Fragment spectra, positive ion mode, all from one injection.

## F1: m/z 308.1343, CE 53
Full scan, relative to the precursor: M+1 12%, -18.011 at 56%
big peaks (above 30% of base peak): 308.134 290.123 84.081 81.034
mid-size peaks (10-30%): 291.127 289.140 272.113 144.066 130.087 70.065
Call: Likely formula C12H21NO8 ([M+H]+, ion C12H22NO8+). RT 13.2 min.
Annotated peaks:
  70.065 = C4H8N+
  81.034 = C5H5O+
  84.081 = C5H10N+
  130.087 = C6H12NO2+
  144.066 = C6H10NO3+
  272.113 = C12H18NO6+
  290.123 = C12H20NO7+
  308.134 = C12H22NO8+ (precursor)

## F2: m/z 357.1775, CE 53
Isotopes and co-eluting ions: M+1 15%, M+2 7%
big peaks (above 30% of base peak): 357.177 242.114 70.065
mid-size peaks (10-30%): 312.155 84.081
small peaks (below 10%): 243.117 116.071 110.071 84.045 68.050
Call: Best ion formula, uncertain: C15H25N4O6+. RT 13.2 min.
Annotated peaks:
  68.050 = C4H6N+
  70.065 = C4H8N+
  84.045 = C4H6NO+
  84.081 = C5H10N+
  110.071 = C5H8N3+
  116.071 = C5H10NO2+
  242.114 = C10H16N3O4+
  312.155 = C14H22N3O5+
  357.177 = C15H25N4O6+ (precursor)

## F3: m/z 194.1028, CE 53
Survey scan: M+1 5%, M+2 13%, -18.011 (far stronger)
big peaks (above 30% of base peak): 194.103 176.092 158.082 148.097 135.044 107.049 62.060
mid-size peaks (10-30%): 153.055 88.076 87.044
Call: Likely formula C7H15NO5 ([M+H]+, ion C7H16NO5+). RT 13.3 min.
Candidates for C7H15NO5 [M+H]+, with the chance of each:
  0.11 CC(O)C(NC(C)C(O)O)C(=O)O
  0.10 2-[bis(2-hydroxyethyl)amino]-3-hydroxypropanoic acid, O=C(O)C(CO)N(CCO)CCO
  0.06 O=C(O)C(CC(O)CO)NCCO (in silico)
  0.04 CC(NCC(O)C(O)CO)C(=O)O
  0.69 not listed
Annotated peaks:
  62.060 = C2H8NO+
  87.044 = C4H7O2+
  88.076 = C4H10NO+
  148.097 = C6H14NO3+
  158.082 = C7H12NO3+
  176.092 = C7H14NO4+
  194.103 = C7H16NO5+ (precursor)

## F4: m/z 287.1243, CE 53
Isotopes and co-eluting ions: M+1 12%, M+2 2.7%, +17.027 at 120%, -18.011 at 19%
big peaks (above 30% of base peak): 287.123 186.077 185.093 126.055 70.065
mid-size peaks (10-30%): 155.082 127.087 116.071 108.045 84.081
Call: Ion formula C12H19N2O6+; adduct and structure open. RT 13.3 min.
Annotated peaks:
  70.065 = C4H8N+
  84.081 = C5H10N+
  108.045 = C6H6NO+
  116.071 = C5H10NO2+
  126.055 = C6H8NO2+
  127.087 = C6H11N2O+
  155.082 = C7H11N2O2+
  185.093 = C8H13N2O3+
  186.077 = C8H12NO4+
  287.123 = C12H19N2O6+ (precursor)

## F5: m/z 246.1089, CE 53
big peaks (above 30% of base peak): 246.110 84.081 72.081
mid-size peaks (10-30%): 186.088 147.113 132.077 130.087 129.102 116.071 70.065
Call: Ion formula C9H16N3O5+; adduct and structure open. RT 13.3 min.
Annotated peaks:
  70.065 = C4H8N+
  72.081 = C4H10N+
  84.081 = C5H10N+
  116.071 = C5H10NO2+
  129.102 = C6H13N2O+
  130.087 = C6H12NO2+
  132.077 = C4H10N3O2+
  147.113 = C6H15N2O2+
  186.088 = C7H12N3O3+
  246.110 = C9H16N3O5+ (precursor)

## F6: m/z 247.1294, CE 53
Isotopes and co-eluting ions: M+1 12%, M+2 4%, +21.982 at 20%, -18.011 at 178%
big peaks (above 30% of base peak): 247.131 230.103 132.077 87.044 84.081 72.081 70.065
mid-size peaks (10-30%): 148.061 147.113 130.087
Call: Likely formula C10H18N2O5 ([M+H]+, ion C10H19N2O5+). Likely class: Carboxylic acids and derivatives. RT 13.3 min.
Annotated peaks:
  70.065 = C4H8N+
  72.081 = C4H10N+
  84.081 = C5H10N+
  87.044 = C4H7O2+
  130.087 = C6H12NO2+
  147.113 = C6H15N2O2+
  148.061 = C5H10NO4+
  230.103 = C10H16NO5+
  247.131 = C10H19N2O5+ (precursor)

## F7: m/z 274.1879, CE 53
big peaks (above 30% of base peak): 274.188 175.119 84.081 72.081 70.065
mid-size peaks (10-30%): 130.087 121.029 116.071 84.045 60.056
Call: Likely formula C11H23N5O3 ([M+H]+, ion C11H24N5O3+). RT 13.3 min.
Annotated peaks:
  70.065 = C4H8N+
  72.081 = C4H10N+
  84.045 = C4H6NO+
  84.081 = C5H10N+
  116.071 = C5H10NO2+
  121.029 = C7H5O2+
  130.087 = C6H12NO2+
  175.119 = C6H15N4O2+
  274.188 = C11H24N5O3+ (precursor)

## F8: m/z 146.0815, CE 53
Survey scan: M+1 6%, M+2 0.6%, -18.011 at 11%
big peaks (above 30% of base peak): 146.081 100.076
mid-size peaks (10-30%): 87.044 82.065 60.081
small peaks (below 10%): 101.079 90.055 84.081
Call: Ion formula C6H12NO3+; adduct and structure open. RT 13.3 min.
Annotated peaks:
  60.081 = C3H10N+
  82.065 = C5H8N+
  87.044 = C4H7O2+
  100.076 = C5H10NO+
  146.081 = C6H12NO3+ (precursor)

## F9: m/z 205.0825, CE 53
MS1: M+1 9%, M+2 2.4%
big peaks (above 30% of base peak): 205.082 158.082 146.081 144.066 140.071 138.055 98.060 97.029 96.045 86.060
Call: Ion formula C7H13N2O5+; adduct and structure open. RT 13.3 min.
Annotated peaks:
  86.060 = C4H8NO+
  96.045 = C5H6NO+
  97.029 = C5H5O2+
  98.060 = C5H8NO+
  144.066 = C6H10NO3+
  146.081 = C6H12NO3+
  205.082 = C7H13N2O5+ (precursor)

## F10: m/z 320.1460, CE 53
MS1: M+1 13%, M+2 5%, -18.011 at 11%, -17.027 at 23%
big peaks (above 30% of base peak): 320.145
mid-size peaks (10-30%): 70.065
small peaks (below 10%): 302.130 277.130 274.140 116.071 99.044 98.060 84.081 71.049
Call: Ion formula C12H22N3O7+; adduct and structure open. RT 13.3 min.
Annotated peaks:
  70.065 = C4H8N+
  71.049 = C4H7O+
  84.081 = C5H10N+
  98.060 = C5H8NO+
  99.044 = C5H7O2+
  116.071 = C5H10NO2+
  274.140 = C11H20N3O5+
  320.145 = C12H22N3O7+ (precursor)

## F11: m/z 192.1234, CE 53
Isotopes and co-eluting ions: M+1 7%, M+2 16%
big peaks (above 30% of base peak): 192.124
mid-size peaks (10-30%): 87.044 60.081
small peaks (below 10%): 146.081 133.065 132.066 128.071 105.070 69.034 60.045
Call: Ion formula C8H18NO4+; adduct and structure open. RT 13.4 min.
Annotated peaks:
  60.045 = C2H6NO+
  60.081 = C3H10N+
  69.034 = C4H5O+
  87.044 = C4H7O2+
  128.071 = C6H10NO2+
  132.066 = C5H10NO3+
  146.081 = C6H12NO3+
  192.124 = C8H18NO4+ (precursor)

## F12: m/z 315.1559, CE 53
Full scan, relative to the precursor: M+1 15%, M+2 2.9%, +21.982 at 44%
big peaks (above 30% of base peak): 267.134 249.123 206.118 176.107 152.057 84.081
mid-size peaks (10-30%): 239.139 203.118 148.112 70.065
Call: Likely formula C14H22N2O6 ([M+H]+, ion C14H23N2O6+). RT 13.4 min.
Candidates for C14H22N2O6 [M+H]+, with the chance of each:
  0.11 NC(CCCCn1ccc(C(O)C(O)CO)c1C=O)C(=O)O
  0.89 not listed
Annotated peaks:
  70.065 = C4H8N+
  84.081 = C5H10N+
  148.112 = C10H14N+
  176.107 = C11H14NO+
  203.118 = C12H15N2O+
  206.118 = C12H16NO2+
  239.139 = C12H19N2O3+
  249.123 = C13H17N2O3+
  267.134 = C13H19N2O4+

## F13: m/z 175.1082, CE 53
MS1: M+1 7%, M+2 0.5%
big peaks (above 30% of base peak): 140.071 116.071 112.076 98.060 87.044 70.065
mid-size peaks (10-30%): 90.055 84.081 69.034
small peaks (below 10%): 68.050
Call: Likely formula C7H14N2O3 ([M+H]+, ion C7H15N2O3+). RT 13.4 min.
Annotated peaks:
  68.050 = C4H6N+
  69.034 = C4H5O+
  70.065 = C4H8N+
  84.081 = C5H10N+
  87.044 = C4H7O2+
  90.055 = C3H8NO2+
  98.060 = C5H8NO+
  112.076 = C6H10NO+
  116.071 = C5H10NO2+
  140.071 = C7H10NO2+

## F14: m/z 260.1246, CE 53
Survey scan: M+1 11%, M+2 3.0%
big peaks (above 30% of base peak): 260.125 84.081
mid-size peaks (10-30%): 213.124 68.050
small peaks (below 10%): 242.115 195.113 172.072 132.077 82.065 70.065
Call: Ion formula C10H18N3O5+; adduct and structure open. RT 13.4 min.
Annotated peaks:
  68.050 = C4H6N+
  70.065 = C4H8N+
  82.065 = C5H8N+
  84.081 = C5H10N+
  132.077 = C4H10N3O2+
  172.072 = C6H10N3O3+
  260.125 = C10H18N3O5+ (precursor)

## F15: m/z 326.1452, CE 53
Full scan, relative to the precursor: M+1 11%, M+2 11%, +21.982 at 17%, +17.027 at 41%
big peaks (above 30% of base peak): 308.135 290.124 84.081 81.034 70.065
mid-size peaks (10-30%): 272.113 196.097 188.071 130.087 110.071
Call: Ion formula C12H24NO9+; adduct and structure open. RT 13.5 min.
Annotated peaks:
  70.065 = C4H8N+
  81.034 = C5H5O+
  84.081 = C5H10N+
  130.087 = C6H12NO2+
  196.097 = C10H14NO3+
  272.113 = C12H18NO6+
  290.124 = C12H20NO7+
  308.135 = C12H22NO8+

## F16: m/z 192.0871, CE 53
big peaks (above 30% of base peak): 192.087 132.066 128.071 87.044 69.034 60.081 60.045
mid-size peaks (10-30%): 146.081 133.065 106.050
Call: Likely formula C7H13NO5 ([M+H]+, ion C7H14NO5+). RT 13.5 min.
Candidates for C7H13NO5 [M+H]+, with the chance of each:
  0.17 CC(CC(=O)O)NC(CO)C(=O)O
  0.11 O=C(O)CCCNC(CO)C(=O)O (in silico)
  0.72 not listed
Annotated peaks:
  60.045 = C2H6NO+
  60.081 = C3H10N+
  69.034 = C4H5O+
  87.044 = C4H7O2+
  106.050 = C3H8NO3+
  128.071 = C6H10NO2+
  132.066 = C5H10NO3+
  146.081 = C6H12NO3+
  192.087 = C7H14NO5+ (precursor)

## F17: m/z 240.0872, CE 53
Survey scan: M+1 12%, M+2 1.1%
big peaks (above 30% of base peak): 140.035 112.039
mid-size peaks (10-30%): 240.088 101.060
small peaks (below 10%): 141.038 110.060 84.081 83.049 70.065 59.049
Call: Likely formula C11H13NO5 ([M+H]+, ion C11H14NO5+). RT 13.5 min.
Annotated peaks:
  59.049 = C3H7O+
  70.065 = C4H8N+
  83.049 = C5H7O+
  84.081 = C5H10N+
  101.060 = C5H9O2+
  110.060 = C6H8NO+
  112.039 = C5H6NO2+
  140.035 = C6H6NO3+
  240.088 = C11H14NO5+ (precursor)

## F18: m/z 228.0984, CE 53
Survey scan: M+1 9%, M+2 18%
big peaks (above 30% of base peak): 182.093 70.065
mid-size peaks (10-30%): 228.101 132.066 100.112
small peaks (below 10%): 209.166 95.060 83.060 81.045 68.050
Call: Likely formula C9H13N3O4 ([M+H]+, ion C9H14N3O4+). RT 13.6 min.
Candidates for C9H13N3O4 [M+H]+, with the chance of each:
  0.16 COCC(=O)NC(Cc1cnc[nH]1)C(=O)O
  0.03 O=C(O)CCNC(Cc1cnc[nH]1)C(=O)O (in silico)
  0.81 not listed
Annotated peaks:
  70.065 = C4H8N+
  100.112 = C6H14N+
  132.066 = C5H10NO3+
  182.093 = C8H12N3O2+
  228.101 = C9H14N3O4+ (precursor)

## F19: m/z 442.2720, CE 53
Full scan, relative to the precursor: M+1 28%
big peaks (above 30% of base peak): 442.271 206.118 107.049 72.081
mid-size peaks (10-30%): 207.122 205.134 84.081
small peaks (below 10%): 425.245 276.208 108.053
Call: Likely formula C25H35N3O4 ([M+H]+, ion C25H36N3O4+). RT 13.6 min.
Candidates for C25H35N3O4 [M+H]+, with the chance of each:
  0.17 NCCCCN(CCCNC(=O)CCc1ccc(O)cc1)C(=O)CCc1ccc(O)cc1 (in silico)
  0.03 O=C(CCc1ccc(O)cc1)NCCCCNCCCNC(=O)CCc1ccc(O)cc1 (in silico)
  0.80 not listed
Annotated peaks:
  72.081 = C4H10N+
  84.081 = C5H10N+
  107.049 = C7H7O+
  205.134 = C12H17N2O+
  206.118 = C12H16NO2+
  276.208 = C16H26N3O+
  425.245 = C25H33N2O4+
  442.271 = C25H36N3O4+ (precursor)

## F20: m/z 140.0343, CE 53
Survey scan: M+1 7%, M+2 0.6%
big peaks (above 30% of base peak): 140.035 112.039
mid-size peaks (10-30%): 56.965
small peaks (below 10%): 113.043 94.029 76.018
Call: Ion formula C6H6NO3+; adduct and structure open. Co-elutes with F17, which gives this ion as a fragment: possibly formed in the source. RT 13.6 min.
Annotated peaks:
  94.029 = C5H4NO+
  112.039 = C5H6NO2+
  140.035 = C6H6NO3+ (precursor)

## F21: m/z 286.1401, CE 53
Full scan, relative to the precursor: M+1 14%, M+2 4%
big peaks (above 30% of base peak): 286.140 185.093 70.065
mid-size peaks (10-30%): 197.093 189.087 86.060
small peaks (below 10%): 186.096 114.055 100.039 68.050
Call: Ion formula C12H20N3O5+; adduct and structure open. RT 13.6 min.
Annotated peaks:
  68.050 = C4H6N+
  70.065 = C4H8N+
  86.060 = C4H8NO+
  100.039 = C4H6NO2+
  114.055 = C5H8NO2+
  185.093 = C8H13N2O3+
  189.087 = C7H13N2O4+
  197.093 = C9H13N2O3+
  286.140 = C12H20N3O5+ (precursor)

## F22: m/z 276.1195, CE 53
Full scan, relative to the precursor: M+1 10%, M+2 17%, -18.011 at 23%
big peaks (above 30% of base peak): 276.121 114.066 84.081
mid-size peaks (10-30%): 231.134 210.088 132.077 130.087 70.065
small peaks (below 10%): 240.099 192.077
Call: Best ion formula, uncertain: C10H18N3O6+. RT 13.6 min.
Annotated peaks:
  70.065 = C4H8N+
  84.081 = C5H10N+
  114.066 = C4H8N3O+
  130.087 = C6H12NO2+
  132.077 = C4H10N3O2+
  192.077 = C9H10N3O2+
  210.088 = C9H12N3O3+
  240.099 = C10H14N3O4+
  276.121 = C10H18N3O6+ (precursor)

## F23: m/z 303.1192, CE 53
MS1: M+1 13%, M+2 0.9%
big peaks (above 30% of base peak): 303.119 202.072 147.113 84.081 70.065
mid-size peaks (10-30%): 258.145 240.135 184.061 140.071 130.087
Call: Ion formula C12H19N2O7+; adduct and structure open. RT 13.6 min.
Annotated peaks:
  70.065 = C4H8N+
  84.081 = C5H10N+
  130.087 = C6H12NO2+
  140.071 = C7H10NO2+
  147.113 = C6H15N2O2+
  184.061 = C8H10NO4+
  202.072 = C8H12NO5+
  303.119 = C12H19N2O7+ (precursor)

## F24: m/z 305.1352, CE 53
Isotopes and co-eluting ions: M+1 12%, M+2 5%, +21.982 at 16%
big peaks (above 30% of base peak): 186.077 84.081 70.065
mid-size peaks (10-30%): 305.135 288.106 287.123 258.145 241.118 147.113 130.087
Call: Likely formula C12H20N2O7 ([M+H]+, ion C12H21N2O7+). RT 13.6 min.
Annotated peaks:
  70.065 = C4H8N+
  84.081 = C5H10N+
  130.087 = C6H12NO2+
  147.113 = C6H15N2O2+
  186.077 = C8H12NO4+
  241.118 = C11H17N2O4+
  305.135 = C12H21N2O7+ (precursor)

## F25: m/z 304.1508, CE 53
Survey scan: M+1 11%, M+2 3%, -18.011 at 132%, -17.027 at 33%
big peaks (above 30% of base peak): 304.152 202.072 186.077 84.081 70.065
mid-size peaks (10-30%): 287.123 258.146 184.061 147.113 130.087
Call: Likely formula C12H21N3O6 ([M+H]+, ion C12H22N3O6+). RT 13.7 min.
Annotated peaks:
  70.065 = C4H8N+
  84.081 = C5H10N+
  130.087 = C6H12NO2+
  147.113 = C6H15N2O2+
  184.061 = C8H10NO4+
  186.077 = C8H12NO4+
  202.072 = C8H12NO5+
  258.146 = C11H20N3O4+
  287.123 = C12H19N2O6+
  304.152 = C12H22N3O6+ (precursor)

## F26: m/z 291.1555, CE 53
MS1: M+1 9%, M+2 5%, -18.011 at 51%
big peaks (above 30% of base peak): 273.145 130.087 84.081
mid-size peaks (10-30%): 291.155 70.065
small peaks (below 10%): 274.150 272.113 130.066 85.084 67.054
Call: Ion formula C12H23N2O6+; adduct and structure open. Likely class: Carboxylic acids and derivatives. RT 13.7 min.
Annotated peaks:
  67.054 = C5H7+
  70.065 = C4H8N+
  84.081 = C5H10N+
  130.066 = C9H8N+
  130.087 = C6H12NO2+
  273.145 = C12H21N2O5+
  291.155 = C12H23N2O6+ (precursor)

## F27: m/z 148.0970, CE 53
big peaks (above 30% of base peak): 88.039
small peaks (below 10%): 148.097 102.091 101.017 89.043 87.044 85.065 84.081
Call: Ion formula C6H14NO3+; adduct and structure open. Likely class: Carboxylic acids and derivatives. RT 13.7 min.
Annotated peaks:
  84.081 = C5H10N+
  85.065 = C5H9O+
  88.039 = C3H6NO2+
  148.097 = C6H14NO3+ (precursor)

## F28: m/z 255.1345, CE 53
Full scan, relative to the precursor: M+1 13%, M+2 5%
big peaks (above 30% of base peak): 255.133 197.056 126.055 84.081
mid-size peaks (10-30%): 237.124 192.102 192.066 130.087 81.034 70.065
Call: Ion formula C12H19N2O4+; adduct and structure open. RT 13.7 min.
Annotated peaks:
  70.065 = C4H8N+
  81.034 = C5H5O+
  84.081 = C5H10N+
  126.055 = C6H8NO2+
  130.087 = C6H12NO2+
  192.066 = C10H10NO3+
  192.102 = C11H14NO2+
  197.056 = C8H9N2O4+
  237.124 = C12H17N2O3+
  255.133 = C12H19N2O4+ (precursor)

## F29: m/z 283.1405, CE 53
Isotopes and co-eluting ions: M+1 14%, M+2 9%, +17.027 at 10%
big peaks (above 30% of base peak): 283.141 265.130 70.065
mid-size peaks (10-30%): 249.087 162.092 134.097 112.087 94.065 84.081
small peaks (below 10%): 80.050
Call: Best ion formula, uncertain: C12H19N4O4+. RT 13.8 min.
Annotated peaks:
  70.065 = C4H8N+
  80.050 = C5H6N+
  84.081 = C5H10N+
  94.065 = C6H8N+
  112.087 = C5H10N3+
  134.097 = C9H12N+
  162.092 = C10H12NO+
  265.130 = C12H17N4O3+
  283.141 = C12H19N4O4+ (precursor)

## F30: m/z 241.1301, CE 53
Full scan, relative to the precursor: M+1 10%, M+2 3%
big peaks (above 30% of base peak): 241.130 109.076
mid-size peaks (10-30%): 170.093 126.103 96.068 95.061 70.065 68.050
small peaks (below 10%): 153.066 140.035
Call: Level 3: C10H16N4O3 | [M+H]+ | Anserine or isomer | Cn1cncc1CC(N=C(O)CCN)C(=O)O. RT 13.8 min.
Annotated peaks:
  68.050 = C4H6N+
  95.061 = C5H7N2+
  109.076 = C6H9N2+
  126.103 = C6H12N3+
  153.066 = C7H9N2O2+
  170.093 = C7H12N3O2+
  241.130 = C10H17N4O3+ (precursor)

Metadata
Source given for the study: Mus musculus
Mass spectrometer: Thermo Q Exactive Orbitrap
Study design: Germ-free NOD mice were colonized with stool microbiota from human trial participants who did or did not respond to short-chain fatty acid biotherapy. Stool metabolomes of the pups were compared between mice receiving responder and non-responder microbiota.
Run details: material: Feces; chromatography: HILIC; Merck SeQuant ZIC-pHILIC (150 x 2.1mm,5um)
Project: Human to mouse microbiota transfer model demonstrates disease-modifying effects of the short-chain fatty acid biotherapy modified microbiota
